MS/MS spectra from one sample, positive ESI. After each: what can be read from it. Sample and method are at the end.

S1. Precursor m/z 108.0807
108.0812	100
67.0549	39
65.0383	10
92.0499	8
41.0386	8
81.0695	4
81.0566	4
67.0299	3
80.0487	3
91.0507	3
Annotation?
The ion is C7H10N+.

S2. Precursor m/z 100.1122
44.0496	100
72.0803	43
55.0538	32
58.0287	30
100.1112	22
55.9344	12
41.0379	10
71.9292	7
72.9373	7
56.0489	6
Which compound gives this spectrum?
C6H14N+; most likely C6H13N as [M+H]+. No structure assigned.
Possible structures for C6H13N [M+H]+ (probability): CC1CCCCN1 0.13; Cyclohexylamine, NC1CCCCC1 0.06; 2,5-dimethylpyrrolidine, CC1CCC(C)N1 0.03; none of these 0.78

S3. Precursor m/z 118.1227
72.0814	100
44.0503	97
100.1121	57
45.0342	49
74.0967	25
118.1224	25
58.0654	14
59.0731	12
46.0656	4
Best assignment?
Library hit: N,N-Diethylethanolamine; C6H15NO; [M+H]+; C(CO)N(CC)CC. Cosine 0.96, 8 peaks.

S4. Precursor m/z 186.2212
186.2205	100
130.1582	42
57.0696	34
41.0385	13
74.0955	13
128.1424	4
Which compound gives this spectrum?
The ion is C12H28N+.

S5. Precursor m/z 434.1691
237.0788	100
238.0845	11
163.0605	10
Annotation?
Unassigned.

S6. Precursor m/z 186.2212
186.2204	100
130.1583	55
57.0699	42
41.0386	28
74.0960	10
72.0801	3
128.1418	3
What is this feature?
The ion is C12H28N+.

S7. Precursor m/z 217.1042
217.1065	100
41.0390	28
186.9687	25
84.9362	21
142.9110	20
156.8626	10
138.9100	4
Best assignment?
Not annotated.

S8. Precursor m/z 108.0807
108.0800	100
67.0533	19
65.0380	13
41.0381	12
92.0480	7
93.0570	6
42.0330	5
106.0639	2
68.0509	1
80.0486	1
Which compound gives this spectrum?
2,6-Dimethylpyridine, C7H9N, [M+H]+, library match (level 2). SMILES Cc1cccc(C)n1. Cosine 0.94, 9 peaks.

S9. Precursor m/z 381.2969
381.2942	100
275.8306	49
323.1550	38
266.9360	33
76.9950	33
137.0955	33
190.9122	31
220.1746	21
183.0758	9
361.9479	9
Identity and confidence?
No annotation.

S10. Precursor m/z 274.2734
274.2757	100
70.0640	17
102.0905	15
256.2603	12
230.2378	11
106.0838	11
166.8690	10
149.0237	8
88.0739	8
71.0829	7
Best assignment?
No annotation.

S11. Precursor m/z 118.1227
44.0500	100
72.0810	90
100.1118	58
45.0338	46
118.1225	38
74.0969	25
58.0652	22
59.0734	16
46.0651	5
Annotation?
N,N-Diethylethanolamine, C6H15NO, [M+H]+, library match (level 2). SMILES CCN(CC)CCO. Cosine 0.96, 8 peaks.

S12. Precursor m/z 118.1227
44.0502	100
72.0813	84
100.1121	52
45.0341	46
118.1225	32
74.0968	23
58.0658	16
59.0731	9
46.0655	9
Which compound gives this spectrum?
[M+H]+ of N,N-Diethylethanolamine (C6H15NO); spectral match. C(C)N(CC)CCO. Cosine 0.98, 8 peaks.

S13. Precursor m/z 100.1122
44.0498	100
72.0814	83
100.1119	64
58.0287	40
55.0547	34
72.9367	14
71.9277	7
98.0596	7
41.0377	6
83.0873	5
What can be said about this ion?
C6H14N+; most likely C6H13N as [M+H]+. No structure assigned.
Possible structures for C6H13N [M+H]+ (probability): CC1CCCCN1 0.13; Cyclohexylamine, NC1CCCCC1 0.06; 2,5-dimethylpyrrolidine, CC1CCC(C)N1 0.03; none of these 0.78

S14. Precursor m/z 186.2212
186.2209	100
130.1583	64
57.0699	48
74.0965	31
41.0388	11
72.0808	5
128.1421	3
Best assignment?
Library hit: Tributylamine; C12H27N; [M+H]+; CCCCN(CCCC)CCCC. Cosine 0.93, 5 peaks.

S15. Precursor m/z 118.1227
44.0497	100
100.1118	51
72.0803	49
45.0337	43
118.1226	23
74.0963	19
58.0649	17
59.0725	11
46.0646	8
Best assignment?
N,N-Diethylethanolamine, C6H15NO, [M+H]+, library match (level 2). SMILES CCN(CC)CCO. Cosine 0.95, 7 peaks.

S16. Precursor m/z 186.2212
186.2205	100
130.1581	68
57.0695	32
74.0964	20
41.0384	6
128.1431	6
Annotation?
[M+H]+ of Tributylamine (C12H27N); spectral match. C(C)CCN(CCCC)CCCC. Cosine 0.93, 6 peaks.

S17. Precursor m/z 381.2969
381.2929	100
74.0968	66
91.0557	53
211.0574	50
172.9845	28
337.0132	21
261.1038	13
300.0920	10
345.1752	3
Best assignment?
No annotation.

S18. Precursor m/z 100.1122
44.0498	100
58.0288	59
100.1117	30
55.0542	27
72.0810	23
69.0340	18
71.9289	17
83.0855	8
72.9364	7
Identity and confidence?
C6H14N+; most likely C6H13N as [M+H]+. No structure assigned.
Possible structures for C6H13N [M+H]+ (probability): CC1CCCCN1 0.13; Cyclohexylamine, NC1CCCCC1 0.06; 2,5-dimethylpyrrolidine, CC1CCC(C)N1 0.03; none of these 0.78

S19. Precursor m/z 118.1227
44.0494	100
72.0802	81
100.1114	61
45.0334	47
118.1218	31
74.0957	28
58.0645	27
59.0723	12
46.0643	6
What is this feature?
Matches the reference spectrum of N,N-Diethylethanolamine. Formula C6H15NO, ion [M+H]+, structure CCN(CC)CCO. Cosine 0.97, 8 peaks.

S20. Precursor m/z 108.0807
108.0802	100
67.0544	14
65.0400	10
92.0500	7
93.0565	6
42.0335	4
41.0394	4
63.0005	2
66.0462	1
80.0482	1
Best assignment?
C7H9N, seen as [M+H]+. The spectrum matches 2,6-Dimethylpyridine, Cc1cccc(C)n1 (MSI level 2). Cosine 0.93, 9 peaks.

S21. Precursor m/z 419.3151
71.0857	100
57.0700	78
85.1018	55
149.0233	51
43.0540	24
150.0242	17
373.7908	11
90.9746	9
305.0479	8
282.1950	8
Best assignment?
Putatively Bis(3,5,5-trimethylhexyl) phthalate (C26H42O4, [M+H]+): CC(CCOC(=O)c1ccccc1C(=O)OCCC(C)CC(C)(C)C)CC(C)(C)C The spectrum does not separate it from Maxacalcitol (C=C1C(=CC=C2CCCC3(C)C2CCC3C(C)OCCC(C)(C)O)CC(O)CC1O). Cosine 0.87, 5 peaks.

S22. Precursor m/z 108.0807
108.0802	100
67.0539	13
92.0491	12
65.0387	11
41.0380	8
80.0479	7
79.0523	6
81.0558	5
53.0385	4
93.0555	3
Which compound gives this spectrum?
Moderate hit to 2,6-Dimethylpyridine, Cc1cccc(C)n1; C7H9N as [M+H]+. The formula is firmer than the structure. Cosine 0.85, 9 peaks.

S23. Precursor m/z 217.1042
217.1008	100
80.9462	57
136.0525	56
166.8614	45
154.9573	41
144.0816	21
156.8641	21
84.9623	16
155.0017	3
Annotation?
Not annotated.

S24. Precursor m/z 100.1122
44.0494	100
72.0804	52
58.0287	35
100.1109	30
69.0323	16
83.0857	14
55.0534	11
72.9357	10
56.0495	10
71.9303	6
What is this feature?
C6H14N+; most likely C6H13N as [M+H]+. No structure assigned.
Possible structures for C6H13N [M+H]+ (probability): CC1CCCCN1 0.13; Cyclohexylamine, NC1CCCCC1 0.06; 2,5-dimethylpyrrolidine, CC1CCC(C)N1 0.03; none of these 0.78

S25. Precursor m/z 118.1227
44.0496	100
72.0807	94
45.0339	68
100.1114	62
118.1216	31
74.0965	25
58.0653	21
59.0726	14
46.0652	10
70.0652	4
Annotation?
Neutral formula C6H15NO ([M+H]+); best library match N,N-Diethylethanolamine, SMILES CCN(CC)CCO. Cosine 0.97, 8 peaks.

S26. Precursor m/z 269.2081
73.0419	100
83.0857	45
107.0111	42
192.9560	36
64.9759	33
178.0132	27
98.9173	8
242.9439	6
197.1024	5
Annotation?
No annotation.

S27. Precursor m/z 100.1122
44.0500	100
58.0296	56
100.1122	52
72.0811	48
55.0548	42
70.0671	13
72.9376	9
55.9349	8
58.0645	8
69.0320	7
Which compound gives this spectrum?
C6H14N+; most likely C6H13N as [M+H]+. No structure assigned.
Possible structures for C6H13N [M+H]+ (probability): CC1CCCCN1 0.13; Cyclohexylamine, NC1CCCCC1 0.06; 2,5-dimethylpyrrolidine, CC1CCC(C)N1 0.03; none of these 0.78

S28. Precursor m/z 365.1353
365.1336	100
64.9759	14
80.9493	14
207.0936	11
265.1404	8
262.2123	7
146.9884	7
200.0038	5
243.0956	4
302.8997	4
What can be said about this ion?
Unassigned.

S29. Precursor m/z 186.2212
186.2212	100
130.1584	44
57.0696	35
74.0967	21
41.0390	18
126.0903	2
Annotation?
Tributylamine, C12H27N, [M+H]+, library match (level 2). SMILES C(C)CCN(CCCC)CCCC. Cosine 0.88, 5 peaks.

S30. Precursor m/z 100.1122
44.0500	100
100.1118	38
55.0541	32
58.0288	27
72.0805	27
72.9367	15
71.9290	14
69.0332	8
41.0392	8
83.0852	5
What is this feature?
C6H14N+; most likely C6H13N as [M+H]+. No structure assigned.
Possible structures for C6H13N [M+H]+ (probability): CC1CCCCN1 0.13; Cyclohexylamine, NC1CCCCC1 0.06; 2,5-dimethylpyrrolidine, CC1CCC(C)N1 0.03; none of these 0.78

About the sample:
Species: Homo sapiens
Acquired on: 6545 Q-TOF LC/MS
Study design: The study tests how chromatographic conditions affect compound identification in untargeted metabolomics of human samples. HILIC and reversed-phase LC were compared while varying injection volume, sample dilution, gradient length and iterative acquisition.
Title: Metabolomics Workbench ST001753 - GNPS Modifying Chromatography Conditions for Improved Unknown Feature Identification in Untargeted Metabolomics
Keywords: GNPS
